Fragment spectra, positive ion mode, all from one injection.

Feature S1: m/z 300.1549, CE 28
dominant, 25-100%: 179.118 [C10H15N2O+], 197.128, 225.123 [C11H17N2O3+], 254.150 [C12H20N3O3+], 300.155 [precursor] | intermediate, 5-25%: 76.039 [C2H6NO2+], 113.071 [C5H9N2O+], 134.096 [C9H12N+], 136.112 [C9H14N+], 207.113 [C11H15N2O2+], 243.134 [C11H19N2O4+], 272.160 [C12H22N3O4+], 282.144 [C13H20N3O4+] | minor, 0-5%: 67.054, 95.086 [C7H11+], 99.055, 109.101, 111.055, 137.096, 141.066, 151.123, 154.122, 181.133, 226.155 [C11H20N3O2+]
Call: Likely formula C13H21N3O5 ([M+H]+, ion C13H22N3O5+). Class: Carboxylic acids and derivatives. Estimated probability 0.93.
Chance of each structure for C13H21N3O5 [M+H]+: 0.12 CC1NC(=O)NC1CCCCCC(=O)N(C=O)CC(=O)O (in silico); 0.06 CC1NC(=O)NC1CCCCCC(=O)C(=O)NCC(=O)O (in silico); 0.82 not listed

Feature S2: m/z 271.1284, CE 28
dominant, 25-100%: 197.128, 198.131, 207.112 [C11H15N2O2+], 253.118 [C12H17N2O4+] | intermediate, 5-25%: 67.054 [C5H7+], 69.070 [C5H9+], 79.054 [C6H7+], 81.070 [C6H9+], 91.054 [C7H7+], 93.070 [C7H9+], 95.085 [C7H11+], 109.101 [C8H13+], 111.055 [C5H7N2O+], 119.085 [C9H11+], 136.112 [C9H14N+], 137.096 [C9H13O+], 141.102 [C7H13N2O+], 142.174, 164.107 [C10H14NO+], 179.117 [C10H15N2O+], 180.121, 181.133 [C10H17N2O+], 225.123 [C11H17N2O3+], 235.107 [C12H15N2O3+], 253.173, 271.128 [precursor] | minor, 0-5%: 57.070 [C4H9+], 99.055 [C4H7N2O+], 157.133 [C8H17N2O+], 182.117 [C10H16NO2+], 207.076, 210.112
Call: Ion formula C12H19N2O5+; adduct and structure open. Estimated probability 0.98.

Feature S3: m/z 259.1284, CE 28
dominant, 25-100%: 93.070 [C7H9+], 99.055 [C4H7N2O+], 135.080 [C9H11O+], 152.107 [C9H14NO+], 195.112 [C10H15N2O2+], 197.128, 198.112 [C10H16NO3+], 215.139 [C10H19N2O3+], 223.107 [C11H15N2O3+], 241.118 [C11H17N2O4+], 259.128 [precursor] | intermediate, 5-25%: 67.054 [C5H7+], 79.054 [C6H7+], 84.044 [C4H6NO+], 91.054 [C7H7+], 95.085 [C7H11+], 98.060 [C5H8NO+], 107.085 [C8H11+], 108.081 [C7H10N+], 109.101 [C8H13+], 111.055 [C5H7N2O+], 116.070 [C5H10NO2+], 134.096 [C9H12N+], 150.091 [C9H12NO+], 153.091 [C9H13O2+], 153.102 [C8H13N2O+], 167.118 [C9H15N2O+], 169.133 [C9H17N2O+], 170.117 [C9H16NO2+], 177.102 [C10H13N2O+], 178.086 [C10H12NO2+], 179.118 [C10H15N2O+], 180.102 [C10H14NO2+], 181.097 [C9H13N2O2+], 205.097 [C11H13N2O2+], 213.123 [C10H17N2O3+]
Call: Likely formula C11H18N2O5 ([M+H]+, ion C11H19N2O5+). Estimated probability 0.95.

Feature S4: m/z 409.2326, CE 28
dominant, 25-100%: 123.080 [C8H11O+], 131.085 [C10H11+], 197.128, 215.138 [C10H19N2O3+], 363.227 [C20H31N2O4+], 409.231 [precursor] | intermediate, 5-25%: 91.054 [C7H7+], 95.085 [C7H11+], 105.070 [C8H9+], 113.071 [C5H9N2O+], 119.085 [C9H11+], 121.101 [C9H13+], 149.096 [C10H13O+], 179.117 [C10H15N2O+], 253.154 [C13H21N2O3+], 279.082, 297.092, 311.032, 345.216 [C20H29N2O3+], 391.193, 391.221 | minor, 0-5%: 93.070, 109.101, 142.174, 311.092, 391.331
Call: Likely formula C21H32N2O6 ([M+H]+, ion C21H33N2O6+). Estimated probability 0.91.

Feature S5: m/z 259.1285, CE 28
dominant, 25-100%: 93.070 [C7H9+], 99.055 [C4H7N2O+], 135.080 [C9H11O+], 152.107 [C9H14NO+], 153.102 [C8H13N2O+], 181.097 [C9H13N2O2+], 195.112 [C10H15N2O2+], 197.128, 198.112 [C10H16NO3+], 215.139 [C10H19N2O3+], 223.107 [C11H15N2O3+], 241.118 [C11H17N2O4+], 259.128 [precursor] | intermediate, 5-25%: 67.054 [C5H7+], 73.076 [C3H9N2+], 79.054 [C6H7+], 91.054 [C7H7+], 98.060 [C5H8NO+], 107.085 [C8H11+], 108.081 [C7H10N+], 109.101 [C8H13+], 116.070 [C5H10NO2+], 124.112 [C8H14N+], 134.096 [C9H12N+], 150.091 [C9H12NO+], 153.091 [C9H13O2+], 169.133 [C9H17N2O+], 170.117 [C9H16NO2+], 177.102 [C10H13N2O+], 178.086 [C10H12NO2+], 179.118 [C10H15N2O+], 180.102 [C10H14NO2+], 199.107 [C9H15N2O3+], 205.097 [C11H13N2O2+], 213.123 [C10H17N2O3+], 225.123
Call: Likely formula C11H18N2O5 ([M+H]+, ion C11H19N2O5+). Estimated probability 0.95.

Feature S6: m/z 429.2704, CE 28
dominant, 25-100%: 197.128, 215.139 [C10H19N2O3+] | intermediate, 5-25%: 179.118 [C10H15N2O+]
Call: Ion formula C20H37N4O6+; adduct and structure open. Estimated probability 1.00.

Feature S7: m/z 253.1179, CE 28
dominant, 25-100%: 207.112 [C11H15N2O2+], 235.107 [C12H15N2O3+], 253.118 [precursor] | intermediate, 5-25%: 79.054 [C6H7+], 81.070 [C6H9+], 93.070 [C7H9+], 99.055 [C4H7N2O+], 115.964, 119.085 [C9H11+], 136.112 [C9H14N+], 153.102 [C8H13N2O+], 164.107 [C10H14NO+], 179.117 [C10H15N2O+], 197.117, 225.123 [C11H17N2O3+] | minor, 0-5%: 67.054 [C5H7+], 91.054, 94.065, 95.085, 98.984, 109.101, 111.055, 137.096, 141.054, 165.102, 182.117, 197.128, 210.112 [C11H16NO3+]
Call: Ion formula C12H17N2O4+; adduct and structure open. This ion alone may not settle the call. Estimated probability 0.94.

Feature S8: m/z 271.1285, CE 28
dominant, 25-100%: 179.118 [C10H15N2O+], 197.128, 253.118 [C12H17N2O4+] | intermediate, 5-25%: 67.054 [C5H7+], 95.085 [C7H11+], 109.101 [C8H13+], 134.096 [C9H12N+], 136.112 [C9H14N+], 137.096 [C9H13O+], 181.133 [C10H17N2O+], 225.123 [C11H17N2O3+], 235.107 [C12H15N2O3+], 271.128 [precursor] | minor, 0-5%: 69.070, 70.065, 81.070, 91.054, 93.070, 99.055, 111.055, 119.085, 151.123, 152.107, 153.138, 154.122, 207.113, 209.128
Call: Ion formula C12H19N2O5+; adduct and structure open. Estimated probability 0.98.

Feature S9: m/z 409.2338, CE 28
dominant, 25-100%: 131.085 [C10H11+], 197.128, 215.139 [C10H19N2O3+], 363.227 [C20H31N2O4+], 391.222 [C21H31N2O5+], 409.233 [precursor] | intermediate, 5-25%: 105.070 [C8H9+], 119.085 [C9H11+], 121.101 [C9H13+], 149.096 [C10H13O+], 179.117 [C10H15N2O+], 253.154 [C13H21N2O3+], 345.216 [C20H29N2O3+] | minor, 0-5%: 79.054, 91.054 [C7H7+], 93.070, 109.101 [C8H13+], 133.101, 154.122, 227.138 [C11H19N2O3+], 327.206
Call: Likely formula C21H32N2O6 ([M+H]+, ion C21H33N2O6+). Estimated probability 0.94.
